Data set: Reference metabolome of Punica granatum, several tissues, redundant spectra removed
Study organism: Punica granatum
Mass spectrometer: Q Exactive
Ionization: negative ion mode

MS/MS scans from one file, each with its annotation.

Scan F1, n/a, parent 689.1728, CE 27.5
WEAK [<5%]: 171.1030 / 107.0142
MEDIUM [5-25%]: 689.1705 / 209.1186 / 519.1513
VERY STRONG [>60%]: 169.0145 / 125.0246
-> C32H33O17-; most likely C32H34O17 as [M-H]-. No structure assigned.
Fragment ions: 689.1705: precursor | 519.1513: C25H27O12- | 209.1186: C12H17O3- | 171.1030: C9H15O3- | 169.0145: C7H5O5- | 125.0246: C6H5O3-

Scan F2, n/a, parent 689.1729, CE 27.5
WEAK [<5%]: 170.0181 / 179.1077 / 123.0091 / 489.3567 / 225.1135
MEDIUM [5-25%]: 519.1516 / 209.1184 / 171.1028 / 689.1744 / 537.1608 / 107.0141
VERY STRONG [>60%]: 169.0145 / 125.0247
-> C32H33O17-; most likely C32H34O17 as [M-H]-. No structure assigned.
Fragment ions: 689.1744: precursor | 537.1608: C25H29O13- | 519.1516: C25H27O12- | 209.1184: C12H17O3- | 171.1028: C9H15O3- | 169.0145: C7H5O5- | 125.0247: C6H5O3-

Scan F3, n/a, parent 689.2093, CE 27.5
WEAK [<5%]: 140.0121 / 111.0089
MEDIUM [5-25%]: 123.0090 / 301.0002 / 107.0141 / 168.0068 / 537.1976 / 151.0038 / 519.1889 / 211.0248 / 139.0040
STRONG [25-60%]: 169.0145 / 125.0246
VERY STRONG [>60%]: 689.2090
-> C33H37O16-; most likely C33H38O16 as [M-H]-. No structure assigned.
Fragment ions: 689.2090: precursor | 537.1976: C26H33O12- | 519.1889: C26H31O11- | 211.0248: C9H7O6- | 169.0145: C7H5O5- | 168.0068: C7H4O5-• | 125.0246: C6H5O3- | 111.0089: C5H3O3-

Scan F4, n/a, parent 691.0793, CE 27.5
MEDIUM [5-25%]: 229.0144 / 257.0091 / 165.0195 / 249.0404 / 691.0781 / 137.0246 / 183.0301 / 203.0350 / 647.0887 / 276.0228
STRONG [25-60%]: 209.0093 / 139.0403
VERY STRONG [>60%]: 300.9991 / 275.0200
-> C29H23O20-; most likely C29H24O20 as [M-H]-. No structure assigned.
Fragment ions: 691.0781: precursor | 647.0887: C28H23O18- | 275.0200: C13H7O7- | 249.0404: C12H9O6- | 209.0093: C9H5O6- | 203.0350: C11H7O4- | 183.0301: C8H7O5- | 165.0195: C8H5O4- | 139.0403: C7H7O3- | 137.0246: C7H5O3-

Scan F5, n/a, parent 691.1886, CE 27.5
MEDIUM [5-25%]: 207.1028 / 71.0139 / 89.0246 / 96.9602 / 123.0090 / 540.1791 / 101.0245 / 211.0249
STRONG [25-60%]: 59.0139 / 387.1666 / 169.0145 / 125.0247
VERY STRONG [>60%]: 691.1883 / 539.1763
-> C32H35O17-; most likely C32H36O17 as [M-H]-. No structure assigned.
Fragment ions: 691.1883: precursor | 539.1763: C25H31O13- | 387.1666: C18H27O9- | 211.0249: C9H7O6- | 207.1028: C12H15O3- | 169.0145: C7H5O5- | 125.0247: C6H5O3- | 101.0245: C4H5O3- | 89.0246: C3H5O3- | 71.0139: C3H3O2- | 59.0139: C2H3O2-

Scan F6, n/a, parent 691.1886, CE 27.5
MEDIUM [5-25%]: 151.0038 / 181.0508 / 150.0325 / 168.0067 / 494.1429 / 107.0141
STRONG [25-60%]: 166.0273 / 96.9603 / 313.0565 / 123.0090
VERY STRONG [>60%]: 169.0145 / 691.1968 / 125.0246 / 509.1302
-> Unassigned.

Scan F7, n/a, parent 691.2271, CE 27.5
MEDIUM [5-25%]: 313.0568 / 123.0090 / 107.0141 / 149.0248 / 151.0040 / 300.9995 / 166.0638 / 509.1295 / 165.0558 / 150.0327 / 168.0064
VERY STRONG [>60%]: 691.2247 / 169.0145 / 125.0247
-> C33H39O16-; most likely C33H40O16 as [M-H]-. No structure assigned. Likely class: Lignan glycosides.
Structure candidates for C33H40O16 [M-H]-, most likely first: 12% COc1cc(CCCO)ccc1OC(CO)C(O)c1ccc(OC2OC(COC(=O)c3cc(O)c(O)c(O)c3)C(O)C(O)C2O)c(OC)c1 (in silico) | 88% something else
Fragment ions: 691.2247: precursor | 509.1295: C23H25O13- | 313.0568: C13H13O9- | 169.0145: C7H5O5- | 166.0638: C9H10O3-• | 165.0558: C9H9O3- | 149.0248: C8H5O3- | 125.0247: C6H5O3-

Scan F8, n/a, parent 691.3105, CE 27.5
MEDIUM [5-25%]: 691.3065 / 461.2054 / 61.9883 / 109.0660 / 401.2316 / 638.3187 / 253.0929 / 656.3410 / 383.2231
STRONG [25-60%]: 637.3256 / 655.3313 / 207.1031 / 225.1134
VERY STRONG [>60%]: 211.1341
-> Unassigned.

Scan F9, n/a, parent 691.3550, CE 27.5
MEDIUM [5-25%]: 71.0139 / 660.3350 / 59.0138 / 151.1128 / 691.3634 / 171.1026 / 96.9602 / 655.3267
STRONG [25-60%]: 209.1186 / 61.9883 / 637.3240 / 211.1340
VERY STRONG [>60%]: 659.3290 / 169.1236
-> Composition C33H55O15-; not identified further.
Fragment ions: 691.3634: precursor | 659.3290: C32H51O14- | 637.3240: C33H49O12- | 211.1340: C12H19O3- | 209.1186: C12H17O3- | 171.1026: C9H15O3- | 169.1236: C10H17O2- | 151.1128: C10H15O- | 71.0139: C3H3O2- | 59.0138: C2H3O2-

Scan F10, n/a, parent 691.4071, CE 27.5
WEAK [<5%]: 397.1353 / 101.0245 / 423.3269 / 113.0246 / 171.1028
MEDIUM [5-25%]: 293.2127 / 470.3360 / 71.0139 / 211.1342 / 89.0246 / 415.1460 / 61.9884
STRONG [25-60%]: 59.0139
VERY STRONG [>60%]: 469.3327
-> C38H59O11-; most likely C36H56O9 as [M+CH3COO]-. No structure assigned. Likely class: Prenol lipids.
Fragment ions: 469.3327: C30H45O4- | 423.3269: C29H43O2- | 293.2127: C18H29O3- | 211.1342: C12H19O3- | 101.0245: C4H5O3- | 89.0246: C3H5O3- | 71.0139: C3H3O2- | 59.0139: C2H3O2-

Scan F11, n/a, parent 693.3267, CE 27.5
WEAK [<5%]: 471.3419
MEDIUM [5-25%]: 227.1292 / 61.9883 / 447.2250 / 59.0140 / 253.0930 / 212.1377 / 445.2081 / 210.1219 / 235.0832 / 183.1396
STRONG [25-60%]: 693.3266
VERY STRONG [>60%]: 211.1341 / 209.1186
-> Not annotated.

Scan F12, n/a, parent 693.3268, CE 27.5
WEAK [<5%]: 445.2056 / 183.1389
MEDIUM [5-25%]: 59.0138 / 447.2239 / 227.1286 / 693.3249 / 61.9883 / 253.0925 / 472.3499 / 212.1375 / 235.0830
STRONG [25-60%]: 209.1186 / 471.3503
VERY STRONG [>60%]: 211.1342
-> Unknown.

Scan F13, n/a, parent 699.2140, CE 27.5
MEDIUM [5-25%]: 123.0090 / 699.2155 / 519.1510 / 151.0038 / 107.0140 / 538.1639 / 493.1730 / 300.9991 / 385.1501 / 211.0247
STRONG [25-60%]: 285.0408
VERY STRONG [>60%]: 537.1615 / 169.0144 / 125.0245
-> Best ion formula, uncertain: C31H39O18-.
Fragment ions: 699.2155: precursor | 537.1615: C25H29O13- | 519.1510: C25H27O12- | 493.1730: C24H29O11- | 385.1501: C18H25O9- | 285.0408: C15H9O6- | 211.0247: C9H7O6- | 169.0144: C7H5O5- | 125.0245: C6H5O3-

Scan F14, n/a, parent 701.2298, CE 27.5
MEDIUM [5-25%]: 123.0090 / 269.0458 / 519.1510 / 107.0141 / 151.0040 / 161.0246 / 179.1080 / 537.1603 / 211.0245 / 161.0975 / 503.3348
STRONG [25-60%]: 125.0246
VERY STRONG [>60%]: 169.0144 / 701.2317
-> C31H41O18-; most likely C31H42O18 as [M-H]-. No structure assigned.
Fragment ions: 701.2317: precursor | 519.1510: C25H27O12- | 269.0458: C15H9O5- | 211.0245: C9H7O6- | 179.1080: C11H15O2- | 169.0144: C7H5O5- | 161.0975: C11H13O- | 161.0246: C9H5O3- | 125.0246: C6H5O3-

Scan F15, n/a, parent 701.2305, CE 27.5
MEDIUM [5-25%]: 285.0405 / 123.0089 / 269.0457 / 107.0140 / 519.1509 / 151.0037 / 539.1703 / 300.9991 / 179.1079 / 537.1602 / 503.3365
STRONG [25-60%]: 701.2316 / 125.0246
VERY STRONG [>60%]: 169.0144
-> C31H41O18-; most likely C31H42O18 as [M-H]-. No structure assigned.
Fragment ions: 701.2316: precursor | 519.1509: C25H27O12- | 285.0405: C15H9O6- | 269.0457: C15H9O5- | 179.1079: C11H15O2- | 169.0144: C7H5O5- | 125.0246: C6H5O3-

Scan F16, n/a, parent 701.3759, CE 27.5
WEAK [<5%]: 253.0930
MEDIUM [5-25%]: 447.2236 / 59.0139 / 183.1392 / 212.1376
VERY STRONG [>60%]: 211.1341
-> The ion is best explained as C35H57O14-.
Fragment ions: 447.2236: C21H35O10- | 211.1341: C12H19O3- | 183.1392: C11H19O2- | 59.0139: C2H3O2-

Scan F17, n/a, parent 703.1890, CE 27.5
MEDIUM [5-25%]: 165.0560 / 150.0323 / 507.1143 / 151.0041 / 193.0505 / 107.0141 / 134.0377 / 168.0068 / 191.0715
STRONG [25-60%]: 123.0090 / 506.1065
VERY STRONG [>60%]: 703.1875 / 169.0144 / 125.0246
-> Best ion formula, uncertain: C33H35O17-.
Fragment ions: 703.1875: precursor | 507.1143: C23H23O13- | 506.1065: C23H22O13-• | 193.0505: C10H9O4- | 191.0715: C11H11O3- | 169.0144: C7H5O5- | 168.0068: C7H4O5-• | 165.0560: C9H9O3- | 150.0323: C8H6O3-• | 134.0377: C8H6O2-• | 125.0246: C6H5O3-

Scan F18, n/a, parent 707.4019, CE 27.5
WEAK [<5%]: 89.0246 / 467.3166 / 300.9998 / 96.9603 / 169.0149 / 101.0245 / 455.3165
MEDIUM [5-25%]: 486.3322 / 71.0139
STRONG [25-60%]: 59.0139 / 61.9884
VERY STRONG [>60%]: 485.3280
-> Composition C38H59O12-; not identified further. Likely class: Prenol lipids.
Fragment ions: 485.3280: C30H45O5- | 467.3166: C30H43O4- | 89.0246: C3H5O3- | 71.0139: C3H3O2- | 59.0139: C2H3O2-

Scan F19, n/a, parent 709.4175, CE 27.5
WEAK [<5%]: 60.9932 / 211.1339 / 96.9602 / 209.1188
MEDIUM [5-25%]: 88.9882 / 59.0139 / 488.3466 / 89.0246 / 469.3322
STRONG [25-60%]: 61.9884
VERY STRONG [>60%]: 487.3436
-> Composition C38H61O12-; not identified further. Likely class: Prenol lipids.
Fragment ions: 487.3436: C30H47O5- | 469.3322: C30H45O4- | 211.1339: C12H19O3- | 89.0246: C3H5O3- | 88.9882: C2HO4- | 60.9932: CHO3- | 59.0139: C2H3O2-

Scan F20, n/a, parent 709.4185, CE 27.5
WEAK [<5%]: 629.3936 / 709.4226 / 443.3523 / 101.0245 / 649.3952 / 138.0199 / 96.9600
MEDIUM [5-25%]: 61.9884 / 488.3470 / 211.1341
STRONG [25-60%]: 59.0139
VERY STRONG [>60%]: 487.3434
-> Composition C38H61O12-; not identified further. Likely class: Prenol lipids.
Fragment ions: 709.4226: precursor | 487.3434: C30H47O5- | 211.1341: C12H19O3- | 59.0139: C2H3O2-
